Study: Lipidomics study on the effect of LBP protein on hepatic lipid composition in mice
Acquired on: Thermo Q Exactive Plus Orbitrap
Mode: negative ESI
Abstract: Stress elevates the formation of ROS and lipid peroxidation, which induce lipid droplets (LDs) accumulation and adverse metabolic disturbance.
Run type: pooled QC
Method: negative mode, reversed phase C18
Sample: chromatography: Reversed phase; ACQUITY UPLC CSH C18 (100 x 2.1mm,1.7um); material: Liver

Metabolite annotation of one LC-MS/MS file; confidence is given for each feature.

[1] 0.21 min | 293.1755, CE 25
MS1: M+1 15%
97.8891 8
193.1584 10
220.1473 14 C14H20O2-•
221.1544 69 C14H21O2-
236.1052 100 C13H16O4-•
293.1773 82 C17H25O4- precursor
Annotation: Likely formula C17H26O4 ([M-H]-, ion C17H25O4-). Confidence 0.98.
Candidates for C17H26O4 [M-H]-, with the chance of each: CC(C)(C)C1=CC(O)(CCC(=O)O)C=C(C(C)(C)C)C1=O, p=0.37; CCOC(=O)C1=CC(O)(C(C)(C)C)C(=O)C(C(C)(C)C)=C1, p=0.04; (3,5-ditert-butyl-4-hydroxyphenyl) 3-hydroxypropanoate, CC(C)(C)c1cc(OC(=O)CCO)cc(C(C)(C)C)c1O, p=0.04; none of these, p=0.55

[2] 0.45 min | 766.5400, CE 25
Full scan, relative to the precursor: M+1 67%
109.0085 8
110.9333 9
283.2640 18 C18H35O2-
291.2991 10
303.2335 100 C20H31O2-
525.9084 10
595.6316 11
766.5348 33 C43H77NO8P- precursor
Annotation: Lipid PE 38:4 (C43H78NO8P, [M-H]-); chains and positions are not fixed. Confidence 0.92.

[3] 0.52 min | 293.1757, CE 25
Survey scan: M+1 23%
192.1911 11
193.1595 19 C13H21O-
220.1467 25 C14H20O2-•
221.1545 73 C14H21O2-
236.1050 100 C13H16O4-•
236.7591 12
293.1770 53 C17H25O4- precursor
Annotation: Likely formula C17H26O4 ([M-H]-, ion C17H25O4-). Confidence 0.97.
Candidates for C17H26O4 [M-H]-, with the chance of each: CC(C)(C)C1=CC(O)(CCC(=O)O)C=C(C(C)(C)C)C1=O, p=0.36; CCOC(=O)C1=CC(O)(C(C)(C)C)C(=O)C(C(C)(C)C)=C1, p=0.04; (3,5-ditert-butyl-4-hydroxyphenyl) 3-hydroxypropanoate, CC(C)(C)c1cc(OC(=O)CCO)cc(C(C)(C)C)c1O, p=0.04; none of these, p=0.56

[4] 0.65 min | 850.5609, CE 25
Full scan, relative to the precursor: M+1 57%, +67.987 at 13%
255.2316 32
283.2444 28
301.2291 100
327.2349 61
586.6759 24
790.5389 81 C45H77NO8P-
797.3254 27
Annotation: Lipid PC 38:6 (C46H80NO8P, [M+HCOO]-); chains and positions are not fixed. Confidence 0.93.

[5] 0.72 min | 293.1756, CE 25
193.1593 13 C13H21O-
220.1465 11 C14H20O2-•
221.1545 68 C14H21O2-
236.1049 100 C13H16O4-•
279.0417 9
Annotation: Likely formula C17H26O4 ([M-H]-, ion C17H25O4-). Confidence 0.98.
Candidates for C17H26O4 [M-H]-, with the chance of each: CC(C)(C)C1=CC(O)(CCC(=O)O)C=C(C(C)(C)C)C1=O, p=0.36; CCOC(=O)C1=CC(O)(C(C)(C)C)C(=O)C(C(C)(C)C)=C1, p=0.04; (3,5-ditert-butyl-4-hydroxyphenyl) 3-hydroxypropanoate, CC(C)(C)c1cc(OC(=O)CCO)cc(C(C)(C)C)c1O, p=0.04; none of these, p=0.56

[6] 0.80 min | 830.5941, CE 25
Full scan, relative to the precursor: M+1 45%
92.0251 33
144.9698 40 C4H2O4P-
279.2337 100 C18H31O2-
283.2658 35
498.3430 34 C27H48NO7-
755.5521 34
770.5679 88 C43H81NO8P-
Annotation: Likely formula C44H84NO8P ([M+HCOO]-, ion C45H85NO10P-). Class: Glycerophospholipids. Confidence 0.92.

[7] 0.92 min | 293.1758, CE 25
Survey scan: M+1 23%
92.0481 10
134.8938 12
144.0292 29
220.1463 20 C14H20O2-•
221.1547 88 C14H21O2-
236.1052 100 C13H16O4-•
257.0768 12
293.1772 64 C17H25O4- precursor
Annotation: The ion is C17H25O4-. Confidence 1.00.

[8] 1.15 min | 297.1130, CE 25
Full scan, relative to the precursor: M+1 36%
107.0492 3 C7H7O- from *Cc1cccc(O)c1
119.0494 1 C8H7O-
121.0647 1
128.9586 2
163.0602 1
165.0552 3 C9H9O3-
189.0551 3 C11H9O3-
253.1231 10 C17H17O2-
282.0524 1
297.1129 100 C18H17O4- precursor
Annotation: Enterolactone, C18H18O4, [M-H]-, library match (level 2). SMILES c1ccc(CC2COC(=O)C2Cc2cccc(O)c2)cc1O. (Furanoid lignans)

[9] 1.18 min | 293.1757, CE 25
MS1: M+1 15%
112.9847 4
220.1462 16 C14H20O2-•
221.1542 73 C14H21O2-
236.1049 100 C13H16O4-•
293.1762 25 C17H25O4- precursor
Annotation: The ion is C17H25O4-. Confidence 1.00.

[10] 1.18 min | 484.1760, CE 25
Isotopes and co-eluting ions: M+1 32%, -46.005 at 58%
89.0238 9 C3H5O3-
186.0558 7
189.0690 31
206.1643 7
272.8492 7
361.3757 8
388.1392 8 C20H22NO7-
408.1595 100 C19H26N3O5S-
420.1585 27 C20H26N3O5S-
Annotation: The ion is C21H30N3O8S-. Class: Polypeptides. Confidence 0.98.

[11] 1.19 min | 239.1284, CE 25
101.0598 5 C5H9O2-
125.0459 7
154.0627 20 C8H10O3-•
167.1426 6
182.0577 3
195.1384 100 C12H19O2-
223.0277 4
239.1273 28 C13H19O4- precursor
Annotation: Likely formula C13H20O4 ([M-H]-, ion C13H19O4-). Confidence 0.97.
Candidates for C13H20O4 [M-H]-, with the chance of each: CC(C)CC(=O)C1=C(O)C(CC(C)C)OC1=O, p=0.07; CC(C)(C)C(=O)C1(O)OC(=O)C=C1C(C)(C)C (in silico), p=0.07; none of these, p=0.86

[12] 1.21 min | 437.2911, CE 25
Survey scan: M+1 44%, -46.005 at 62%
89.0230 10
108.8806 5
144.8894 5
226.9156 10
301.2166 9 C20H29O2-
324.8066 5
353.2335 27 C20H33O5-
391.2861 100 C24H39O4-
Annotation: The ion is C25H41O6-. Confidence 1.00.

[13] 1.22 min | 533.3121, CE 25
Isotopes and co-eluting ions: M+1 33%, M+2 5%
89.0235 4 C3H5O3-
112.9845 4
228.8836 4
407.2946 8 C28H39O2-
425.3071 23
449.3258 4
487.3067 100 C29H43O6-
533.3112 30 C30H45O8- precursor
Annotation: The ion is C30H45O8-. Confidence 0.99.

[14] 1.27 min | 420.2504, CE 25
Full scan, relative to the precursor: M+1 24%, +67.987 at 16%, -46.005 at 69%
100.8888 3
132.8331 3
374.1852 5
374.2445 100 C21H32N3O3-
374.2983 4
Annotation: The ion is C22H34N3O5-. Confidence 0.92.

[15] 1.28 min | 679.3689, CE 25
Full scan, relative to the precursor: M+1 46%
158.9755 4
499.3061 100 C30H43O6-
499.3907 4
Annotation: The ion is C36H55O12-. Confidence 0.93.

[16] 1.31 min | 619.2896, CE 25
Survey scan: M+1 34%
78.9580 2
152.9950 47 C3H6O5P-
171.0057 2
223.0010 5 C6H8O7P-
241.0117 16 C6H10O8P-
259.2428 3 C19H31-
303.2328 41 C20H31O2-
315.0486 20 C9H16O10P-
333.0590 3 C9H18O11P-
619.2894 100 C29H48O12P- precursor
Annotation: LPI 20:4, C29H49O12P, [M-H]-; lysophosphatidylinositol by its class-specific fragments. Double-bond position and branching are not determined.

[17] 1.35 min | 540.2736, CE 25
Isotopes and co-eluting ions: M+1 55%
196.0372 21 C5H11NO5P-
214.0477 56 C5H13NO6P-
243.0975 25
262.0897 20
281.2273 42 C21H29-
287.6835 23
343.2261 100 C15H36O6P-
540.2744 88 C27H43NO8P- precursor
Annotation: Lipid LPE 22:6;O (C27H44NO8P, [M-H]-); chains and positions are not fixed. Confidence 0.93.

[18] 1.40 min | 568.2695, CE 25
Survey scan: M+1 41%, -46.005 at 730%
78.9580 7
99.9251 12
152.9949 100 C3H6O5P-
171.0064 7 C3H8O6P-
301.2320 4
343.2260 4
481.2356 27 C25H38O7P-
498.1397 5
568.2757 8
Annotation: The ion is C28H43NO9P-. Confidence 1.00.

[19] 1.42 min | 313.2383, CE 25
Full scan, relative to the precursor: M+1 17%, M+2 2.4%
75.0075 3
129.0913 4 C7H13O2-
183.1385 7 C11H19O2-
201.1129 5 C10H17O4-
255.2325 1 C16H31O2-
277.2172 1 C18H29O2-
295.2280 7 C18H31O3-
313.2383 100 C18H33O4- precursor
Annotation: The ion is C18H33O4-. Class: Fatty Acyls. Confidence 1.00.

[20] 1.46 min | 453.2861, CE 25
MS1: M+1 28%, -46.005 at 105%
228.2043 7
301.2245 3
407.2800 100 C24H39O5-
453.2929 6
Annotation: The ion is C25H41O7-. Class: Steroids and steroid derivatives. Confidence 1.00.

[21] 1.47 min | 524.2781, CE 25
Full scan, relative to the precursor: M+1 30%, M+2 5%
196.0375 4
214.0484 11 C5H13NO6P-
229.1961 7 C17H25-
283.2432 44 C21H31-
327.2329 100 C22H31O2-
524.2781 21 C27H43NO7P- precursor
Annotation: LPE 22:6, C27H44NO7P, [M-H]-; lysophosphatidylethanolamine by its class-specific fragments. The chain is known only by its carbons and double bonds.

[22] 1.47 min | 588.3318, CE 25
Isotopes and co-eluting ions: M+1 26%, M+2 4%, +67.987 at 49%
242.0800 5 C7H17NO6P-
259.2429 5 C19H31-
303.2328 100 C20H31O2-
528.3094 37 C27H47NO7P-
Annotation: LPC 20:4, C28H50NO7P, [M+HCOO]-; lysophosphatidylcholine by its class-specific fragments. The chain is known only by its carbons and double bonds.

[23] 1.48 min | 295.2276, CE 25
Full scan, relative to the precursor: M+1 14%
195.1386 6 C12H19O2-
209.1552 2 C13H21O2-
237.1850 1 C15H25O2-
238.1110 1
277.2173 12 C18H29O2-
295.2276 100 C18H31O3- precursor
Annotation: The ion is C18H31O3-. Class: Fatty Acyls. Confidence 1.00.

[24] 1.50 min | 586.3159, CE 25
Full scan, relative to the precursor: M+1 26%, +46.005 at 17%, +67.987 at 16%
224.0692 4
227.0267 5
242.0795 14 C7H17NO6P-
257.2275 16 C19H29-
301.2170 100 C20H29O2-
526.2936 66 C27H45NO7P-
Annotation: [M+HCOO]- of LPC 20:5, C28H48NO7P (rule-based lipid annotation). The chain is known only by its carbons and double bonds.

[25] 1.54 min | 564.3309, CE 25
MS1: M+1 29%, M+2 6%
279.2329 100 C18H31O2-
504.3097 42 C25H47NO7P-
Annotation: Likely formula C26H50NO7P ([M+HCOO]-, ion C27H51NO9P-). Class: Glycerophospholipids. Confidence 1.00.

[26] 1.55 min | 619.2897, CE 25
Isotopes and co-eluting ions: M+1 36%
78.9578 2
152.9950 44 C3H6O5P-
223.0011 6 C6H8O7P-
241.0116 17 C6H10O8P-
259.2424 3 C19H31-
301.2287 2
303.2329 40 C20H31O2-
315.0489 20 C9H16O10P-
333.0606 2 C16H13O8-
619.2893 100 C29H48O12P- precursor
Annotation: LPI 20:4, C29H49O12P, [M-H]-; lysophosphatidylinositol by its class-specific fragments. The chain is known only by its carbons and double bonds.

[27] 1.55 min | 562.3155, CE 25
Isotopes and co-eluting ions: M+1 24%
224.0691 5 C7H15NO5P-
242.0795 3
277.2172 100 C18H29O2-
502.2941 58 C25H45NO7P-
Annotation: Level 3: LPC 18:3 | C26H48NO7P | [M+HCOO]-.

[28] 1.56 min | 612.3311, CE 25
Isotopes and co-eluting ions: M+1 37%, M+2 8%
224.0687 5 C7H15NO5P-
229.1965 4 C17H25-
242.0806 9 C7H17NO6P-
283.2432 35 C21H31-
327.2330 100 C22H31O2-
552.3097 70 C29H47NO7P-
Annotation: Level 3: LPC 22:6 | C30H50NO7P | [M+HCOO]-.

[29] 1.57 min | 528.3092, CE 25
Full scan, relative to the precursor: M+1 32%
242.0797 5 C7H17NO6P-
259.2430 7 C19H31-
303.2327 100 C20H31O2-
528.3096 13 C27H47NO7P- precursor
Annotation: Likely formula C27H48NO7P ([M-H]-, ion C27H47NO7P-). Class: Glycerophospholipids. Confidence 0.99.

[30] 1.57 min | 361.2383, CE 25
87.0441 10 C4H7O2-
101.0237 7 C4H5O3-
113.0236 5 C5H5O3-
131.0338 10
229.1964 14 C17H25-
273.1850 9 C18H25O2-
281.2268 9 C21H29-
299.2377 9 C21H31O-
343.2278 29 C22H31O3-
361.2386 100 C22H33O4- precursor
Annotation: The ion is C22H33O4-. Confidence 1.00.

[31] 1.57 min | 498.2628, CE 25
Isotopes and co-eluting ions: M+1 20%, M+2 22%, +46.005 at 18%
196.0372 6 C5H11NO5P-
214.0482 9 C5H13NO6P-
257.2271 19 C19H29-
301.2178 100 C20H29O2-
Annotation: Fragments are those of a lysophosphatidylethanolamine. Mass fits LPE 20:5, C25H42NO7P, as [M-H]-.

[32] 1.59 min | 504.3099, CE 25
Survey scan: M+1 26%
279.2327 100 C18H31O2-
504.3097 13 C25H47NO7P- precursor
Annotation: Likely formula C25H48NO7P ([M-H]-, ion C25H47NO7P-). Class: Glycerophospholipids. Confidence 0.98.
Candidates for C25H48NO7P [M-H]-, with the chance of each: CCCCCC=CCC=CCCCCCCCC(=O)OCC(O)COP(=O)(O)OCCN(C)C (in silico), p=0.13; CCCCCC=CCC=CCCCCCCCC(=O)OC(CO)COP(=O)(O)OCCN(C)C, p=0.13; none of these, p=0.74

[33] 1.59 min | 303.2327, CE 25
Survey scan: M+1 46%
99.9250 1
125.0349 1
205.1955 2 C15H25-
228.1618 1
259.2428 7 C19H31-
285.2228 1 C20H29O-
301.2232 1
303.2328 100 C20H31O2- precursor
Annotation: Lipid FA 20:4 (C20H32O2, [M-H]-); chains and positions are not fixed. Confidence 0.92.

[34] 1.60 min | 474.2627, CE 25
196.0376 6 C5H11NO5P-
277.2172 100 C18H29O2-
474.2625 23 C23H41NO7P- precursor
Annotation: Level 3: LPE 18:3 | C23H42NO7P | [M-H]-.

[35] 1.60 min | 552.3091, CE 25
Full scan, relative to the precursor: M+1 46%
168.0422 3
224.0690 11 C7H15NO5P-
229.1958 7 C17H25-
242.0797 10 C7H17NO6P-
283.2430 44 C21H31-
327.2328 100 C22H31O2-
552.3101 30 C29H47NO7P- precursor
Annotation: Likely formula C29H48NO7P ([M-H]-, ion C29H47NO7P-). Class: Glycerophospholipids. Confidence 0.97.
Candidates for C29H48NO7P [M-H]-, with the chance of each: CCC=CCC=CCC=CCC=CCC=CCC=CCCC(=O)OCC(O)COP(=O)(O)OCCN(C)C (in silico), p=0.13; none of these, p=0.87

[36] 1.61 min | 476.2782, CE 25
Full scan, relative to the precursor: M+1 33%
279.2328 100 C18H31O2-
476.2784 13 C23H43NO7P- precursor
Annotation: Likely formula C23H44NO7P ([M-H]-, ion C23H43NO7P-). Class: Glycerophospholipids. Confidence 1.00.

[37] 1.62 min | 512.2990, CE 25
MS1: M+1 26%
224.0691 8 C7H15NO5P-
227.2012 96 C14H27O2-
452.2784 100 C21H43NO7P-
Annotation: Lipid: LPC 14:0 (C22H46NO7P, [M+HCOO]-). Branching and the place of the chain on the backbone are not determined.

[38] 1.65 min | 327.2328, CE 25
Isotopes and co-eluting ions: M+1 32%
149.1331 1
177.1649 2 C13H21-
229.1956 9 C17H25-
249.1856 2 C16H25O2-
283.2433 44 C21H31-
301.2331 2
327.2327 100 C22H31O2- precursor
Annotation: The ion is C22H31O2-. Class: Fatty Acyls. Confidence 1.00.
